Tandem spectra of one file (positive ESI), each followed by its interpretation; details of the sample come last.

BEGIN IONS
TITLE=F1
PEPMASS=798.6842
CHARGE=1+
264.2685 999 C18H34N+
250.2533 173 C17H32N+
618.6187 146 C41H80NO2+
780.6671 72
600.6109 63 C41H78NO+
282.2797 62 C18H36NO+
252.2684 39
234.9032 38
612.5731 34
164.0591 32
66.9984 26
END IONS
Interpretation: Level 3: HexCer 18:1;O2/23:0 | C47H91NO8 | [M+H]+.

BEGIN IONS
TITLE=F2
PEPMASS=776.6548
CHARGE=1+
184.0735 999 C5H15NO4P+
354.0910 37
295.2529 35
69.9755 34
56.0615 27
END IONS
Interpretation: ether phosphatidylcholine; PC O-36:0; C44H90NO7P; [M+H]+.

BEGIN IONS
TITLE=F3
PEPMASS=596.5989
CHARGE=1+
284.2953 999 C18H38NO+
578.5895 910 C38H76NO2+ loss of H2O
596.5981 875 precursor
302.3062 568 C18H40NO2+
266.2844 478 C18H36N+
312.3249 383
311.2969 119
60.0450 89
81.0051 78
END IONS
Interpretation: C38H77NO3, seen as [M+H]+: Cer 38:0;O2. Class: ceramide.

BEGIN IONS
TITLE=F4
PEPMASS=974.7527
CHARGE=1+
264.2685 999 C18H34N+
632.6341 378 C42H82NO2+
614.6225 186 C42H80NO+
282.2797 64 C18H36NO+
408.4904 39
402.1499 37
904.4962 35
827.7211 32
739.5226 30
277.9045 30
288.6923 29
251.9063 27
END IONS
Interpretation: C54H104NO13+; most likely C54H103NO13 as [M+H]+. No structure assigned. Likely class: Sphingolipids. Confidence 0.98.

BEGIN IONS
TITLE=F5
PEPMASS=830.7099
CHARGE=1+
650.6453 999 C42H84NO3+
668.6569 273 C42H86NO4+
300.2898 207 C18H38NO2+
282.2800 205 C18H36NO+
184.0735 182 C9H12O4+•
60.0448 156 C2H6NO+
264.2690 132 C18H34N+
318.3008 88 C18H40NO3+
632.6328 84 C42H82NO2+
368.3881 74 C24H50NO+
651.6468 23
END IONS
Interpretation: C48H96NO9+; most likely C48H95NO9 as [M+H]+. No structure assigned. Likely class: Fatty Acyls. Confidence 0.98.

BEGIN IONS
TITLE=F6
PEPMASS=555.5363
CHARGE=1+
313.2738 999 C19H37O3+
71.0858 347 C5H11+
57.0703 238 C4H9+
537.5249 192 C35H69O3+ loss of H2O
85.1014 186 C6H13+
57.0340 132 C3H5O+
99.1168 61 C7H15+
95.0859 50 C7H11+
83.0856 35
285.2446 34
239.2371 30
75.0444 25
291.0022 22
END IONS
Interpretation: Ion formula C35H71O4+; adduct and structure open. Likely class: Glycerolipids. Confidence 1.00.

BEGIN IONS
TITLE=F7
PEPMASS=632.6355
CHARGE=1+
264.2679 999 C18H34N+
282.2809 102
252.2687 94 C17H34N+
308.9519 66
426.1585 65
224.0759 64
549.3805 62
463.0226 61
181.8911 57
70.0464 55
57.9016 49
END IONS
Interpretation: Formula only (level 4): ion C42H82NO2+; adduct uncertain. Possibly an in-source product of F4.

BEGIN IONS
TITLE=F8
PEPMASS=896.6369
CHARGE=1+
207.9985 999 C3H8NNaO6P+
689.6447 104
184.0735 103
711.6249 66 C45H84NaO4+
462.3331 56
612.3564 51
362.2161 50 C15H33NNaO7+
330.0387 47
543.2653 46
506.9240 45
END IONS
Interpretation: [M+Na]+ of PS 42:1, C48H92NO10P. Confidence 0.95.

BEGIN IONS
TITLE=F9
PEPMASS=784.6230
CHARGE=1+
393.3361 999 C25H45O3+
392.2904 251
184.0736 116 C5H15NO4P+
95.0861 71 C7H11+
365.2980 67
265.2023 59
530.3749 55
157.9014 53
END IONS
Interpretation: Ion formula C45H87NO7P+; adduct and structure open. Likely class: Glycerophospholipids. Confidence 1.00.

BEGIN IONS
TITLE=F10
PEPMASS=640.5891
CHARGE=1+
605.5526 999 C39H73O4+ loss of H2O + NH3
313.2729 756 C19H37O3+
367.3199 504 C23H43O3+
341.3051 437 C21H41O3+
339.2896 435 C21H39O3+
529.5629 125
426.2421 112
67.9908 88
56.0531 86
END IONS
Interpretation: Level 3: DG 36:1 | C39H74O5 | [M+NH4]+.

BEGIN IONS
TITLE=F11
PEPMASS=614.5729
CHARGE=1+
313.2733 999 C19H37O3+
341.3047 934 C21H41O3+
579.5339 769 C37H71O4+ loss of H2O + NH3
318.9931 87
213.2374 86
274.3193 85
59.0065 76
100.0535 68
54.0530 62
END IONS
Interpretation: Fragments are those of a diacylglycerol. Mass fits DG 16:0_18:0, C37H72O5, as [M+NH4]+. The spectrum gives chain length, not branching or attachment site.

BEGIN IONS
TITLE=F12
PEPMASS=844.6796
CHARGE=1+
184.0735 999 C5H15NO4P+
844.6702 23 precursor
END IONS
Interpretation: Level 3: PC 40:1 | C48H94NO8P | [M+H]+.

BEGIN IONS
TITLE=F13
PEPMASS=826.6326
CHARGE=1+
685.6138 999 C45H81O4+
397.3664 719 C25H49O3+
422.2380 104
347.2320 100
161.8420 76
133.0976 76
402.4593 73
155.1723 71
END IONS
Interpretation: PE 42:3, C47H88NO8P, [M+H]+; phosphatidylethanolamine by its class-specific fragments.

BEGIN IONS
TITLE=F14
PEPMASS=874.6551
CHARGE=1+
689.6462 999 C45H85O4+
95.0856 70 C7H11+
599.2218 43
575.1543 39
770.9930 35
298.2707 35
733.6121 34
390.8123 33
106.0504 33
520.5939 32
399.3770 32
408.1466 31
174.2104 29
72.9229 28
END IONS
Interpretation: Lipid: PS 42:1 (C48H92NO10P, [M+H]+). Only the total of carbons and double bonds is known.

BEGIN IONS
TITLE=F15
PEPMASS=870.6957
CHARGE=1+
184.0736 999 C5H15NO4P+
870.6924 27 precursor
END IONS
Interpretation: C50H97NO8P+; most likely C50H96NO8P as [M+H]+. No structure assigned. Likely class: Glycerophospholipids. Confidence 0.96.

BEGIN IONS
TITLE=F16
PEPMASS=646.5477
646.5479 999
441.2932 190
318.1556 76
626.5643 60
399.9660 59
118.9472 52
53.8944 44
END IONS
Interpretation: Not annotated.

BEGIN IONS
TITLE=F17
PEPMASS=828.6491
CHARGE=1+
687.6302 999 C45H83O4+
184.0739 369 C5H15NO4P+
349.3473 71 C24H45O+
95.0857 49 C7H11+
529.5032 47
END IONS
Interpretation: Ion formula C47H91NO8P+; adduct and structure open. Likely class: Glycerophospholipids. Confidence 1.00.

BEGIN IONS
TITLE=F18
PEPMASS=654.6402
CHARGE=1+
636.6273 999 C41H82NO3+ loss of H2O
60.0447 393 C2H6NO+
282.2795 155 C18H36NO+
300.2913 145 C18H38NO2+
437.0755 116
286.2742 110 C17H36NO2+
637.3096 107
93.0519 87
60.8917 80
END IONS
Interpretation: C41H84NO4+; most likely C41H83NO4 as [M+H]+. No structure assigned. Likely class: Sphingolipids. Confidence 0.93.

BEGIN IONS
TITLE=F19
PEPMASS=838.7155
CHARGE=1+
292.2992 999 C20H38N+
264.2690 559 C18H34N+
658.6462 135
282.2807 115 C18H36NO+
549.8842 113
297.3588 97
64.9213 80
END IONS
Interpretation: Level 3: HexCer 44:2;O2 | C50H95NO8 | [M+H]+.

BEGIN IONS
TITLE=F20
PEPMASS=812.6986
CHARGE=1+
264.2689 999 C18H34N+
632.6352 163 C42H82NO2+
614.6266 124 C42H80NO+
282.2798 119 C18H36NO+
794.6893 97 C48H92NO7+ loss of H2O
252.2690 65 C17H34N+
184.0740 48
292.2996 44 C20H38N+
265.2729 20
END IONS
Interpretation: Head-group and chain ions give hexosylceramide: HexCer 18:1;O2/24:0, C48H93NO8, [M+H]+.

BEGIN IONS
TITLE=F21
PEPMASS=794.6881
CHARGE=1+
264.2687 999 C18H34N+
614.6255 103 C42H80NO+
282.2796 73 C18H36NO+
252.2686 69 C17H34N+
632.6354 33
292.3020 33
616.6389 29
132.1387 20
END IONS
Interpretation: C48H92NO7+; most likely C48H93NO8 as [M+H-H2O]+. No structure assigned. Likely class: Sphingolipids. Confidence 0.97.

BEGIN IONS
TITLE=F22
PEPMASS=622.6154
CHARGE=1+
264.2689 999 C18H34N+
282.2794 144 C18H36NO+
252.2689 97 C17H34N+
604.6010 96 C40H78NO2+ loss of H2O
426.8302 65
386.8357 33
236.2372 33
506.7986 30
408.8196 28
586.5937 28
404.8459 27
488.7845 23
END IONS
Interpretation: Lipid: Cer 18:1;O2/22:0 (C40H79NO3, [M+H]+). Double-bond positions are not determined.

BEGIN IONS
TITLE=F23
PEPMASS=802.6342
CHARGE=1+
661.6136 999 C43H81O4+
184.0734 232 C5H15NO4P+
662.6099 73 C42H80NO4+
95.0854 48 C7H11+
567.6903 39
137.1137 36
END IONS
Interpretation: Ion formula C45H89NO8P+; adduct and structure open. Likely class: Glycerophospholipids. Confidence 1.00.

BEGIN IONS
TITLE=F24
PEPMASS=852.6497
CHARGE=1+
711.6323 999 C47H83O4+
425.3983 657 C27H53O3+
184.0736 580 C5H15NO4P+
121.9304 76
224.9566 72
170.0617 72
651.2632 69
178.8613 66
87.9083 59
64.0909 56
END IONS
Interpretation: Ion formula C49H91NO8P+; adduct and structure open. Likely class: Glycerophospholipids. Confidence 1.00.

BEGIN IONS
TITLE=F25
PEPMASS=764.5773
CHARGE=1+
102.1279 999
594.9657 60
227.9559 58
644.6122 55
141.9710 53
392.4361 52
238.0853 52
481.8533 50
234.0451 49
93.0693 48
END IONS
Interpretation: No confident match or formula.

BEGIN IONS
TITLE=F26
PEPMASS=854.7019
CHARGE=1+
184.0736 999 C5H15NO4P+
713.6406 47
574.7310 27
290.1589 26
192.1671 24
END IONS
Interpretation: Lipid: PC O-42:3 (C50H96NO7P, [M+H]+). Only the total of carbons and double bonds is known.

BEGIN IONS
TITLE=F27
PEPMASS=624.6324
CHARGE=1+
606.6187 999 C40H80NO2+ loss of H2O
284.2959 182 C18H38NO+
340.3591 147 C22H46NO+
624.6279 82 precursor
302.3062 48 C18H40NO2+
60.0447 46
607.6190 44
606.5211 35
266.2849 30 C18H36N+
406.8123 30
508.7599 26
276.2074 26
338.9518 24
254.3161 23
END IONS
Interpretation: Tentative: Cer 40:0;O2 (C40H81NO3, [M+H]+). Belongs to ceramide.

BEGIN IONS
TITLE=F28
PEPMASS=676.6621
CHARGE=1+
60.0448 999 C2H6NO+
658.6490 802 C44H84NO2+ loss of H2O
280.2637 451 C18H34NO+
308.2942 337 C20H38NO+
572.3301 116
366.8534 102
263.2375 100 C18H31O+
491.0277 98
270.6972 97
495.6528 89
76.8797 76
END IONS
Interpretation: Ion formula C44H86NO3+; adduct and structure open. Confidence 0.92.

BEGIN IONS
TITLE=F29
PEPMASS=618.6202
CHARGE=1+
264.2686 999 C18H34N+
282.2791 217 C18H36NO+
250.2532 214 C17H32N+
252.2695 52 C17H34N+
618.6160 39 precursor
318.1515 33
354.3712 33
506.6978 32
END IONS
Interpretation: Level 3: Cer 18:1;O2/23:0 | C41H81NO3 | [M+H-H2O]+.

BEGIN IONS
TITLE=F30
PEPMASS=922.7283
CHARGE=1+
184.0735 999 C5H15NO4P+
411.4253 33
443.7135 32
218.9622 32
141.9961 30
158.2081 26
END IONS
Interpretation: Level 3: PC 46:4 | C54H100NO8P | [M+H]+.

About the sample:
Sample origin: Homo sapiens
Instrument: Thermo Q Exactive Orbitrap
Strain: LNCaP AI
Material: LNCaP AI cells
Method: positive polarity, reversed-phase C18
Extract: butanol-methanol (1:1)
Sample: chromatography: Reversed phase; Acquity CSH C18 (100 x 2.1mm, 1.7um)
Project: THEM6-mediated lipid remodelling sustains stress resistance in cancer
